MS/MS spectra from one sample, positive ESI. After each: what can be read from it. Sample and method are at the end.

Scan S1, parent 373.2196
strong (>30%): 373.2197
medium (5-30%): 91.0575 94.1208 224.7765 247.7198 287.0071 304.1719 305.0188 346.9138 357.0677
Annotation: Unassigned. Observed at 2078 s.

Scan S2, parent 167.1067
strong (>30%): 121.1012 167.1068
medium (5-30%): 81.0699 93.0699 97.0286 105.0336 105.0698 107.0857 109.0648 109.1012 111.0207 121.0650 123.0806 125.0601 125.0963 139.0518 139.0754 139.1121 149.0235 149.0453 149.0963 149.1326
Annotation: Ion formula C10H15O2+; adduct and structure open. Observed at 2079 s.
Annotated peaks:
- 81.0699: C6H9+ (C4H6O2 lost)
- 93.0699: C7H9+ (C3H6O2 lost)
- 97.0286: C5H5O2+ (C5H10 lost)
- 105.0336: C7H5O+ (C3H10O lost)
- 105.0698: C8H9+ (C2H6O2 lost)
- 107.0857: C8H11+ (C2H4O2 lost)
- 109.0648: C7H9O+ (C3H6O lost)
- 109.1012: C8H13+ (C2H2O2 lost)
- 121.0650: C8H9O+ (C2H6O lost)
- 121.1012: C9H13+ (CH2O2 lost)
- 123.0806: C8H11O+ (C2H4O lost)
- 125.0601: C7H9O2+ (C3H6 lost)
- 125.0963: C8H13O+ (C2H2O lost)
- 139.0754: C8H11O2+ (C2H4 lost)
- 139.1121: C9H15O+ (CO lost)
- 149.0963: C10H13O+ (H2O lost)
- 167.1068: precursor

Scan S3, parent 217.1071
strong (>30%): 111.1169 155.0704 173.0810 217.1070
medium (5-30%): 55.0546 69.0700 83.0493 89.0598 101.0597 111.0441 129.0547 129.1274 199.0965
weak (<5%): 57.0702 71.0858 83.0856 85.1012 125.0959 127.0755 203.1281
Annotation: Best ion formula, uncertain: C10H17O5+. Observed at 2089 s.
Annotated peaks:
- 55.0546: C4H7+
- 69.0700: C5H9+
- 83.0493: C5H7O+
- 83.0856: C6H11+
- 89.0598: C4H9O2+
- 101.0597: C5H9O2+
- 111.0441: C6H7O2+
- 111.1169: C8H15+
- 125.0959: C8H13O+ (C2H4O4 lost)
- 129.0547: C6H9O3+ (C4H8O2 lost)
- 129.1274: C8H17O+ (C2O4 lost)
- 155.0704: C8H11O3+ (C2H6O2 lost)
- 173.0810: C8H13O4+ (C2H4O lost)
- 199.0965: C10H15O4+ (H2O lost)
- 217.1070: precursor

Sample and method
Listed for the study as a whole: Synechococcus, environmental samples
MS platform: Q Exactive HF
Study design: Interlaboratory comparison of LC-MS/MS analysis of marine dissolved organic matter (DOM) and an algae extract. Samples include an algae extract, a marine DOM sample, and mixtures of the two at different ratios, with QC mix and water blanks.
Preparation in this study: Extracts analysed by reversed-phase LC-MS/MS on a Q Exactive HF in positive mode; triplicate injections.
Method: positive mode LC-MS/MS, Q Exactive HF
Dataset: DOM Interlab-LCMS 2021 - Lab24
Keywords: InterLab Study, DOM
MassIVE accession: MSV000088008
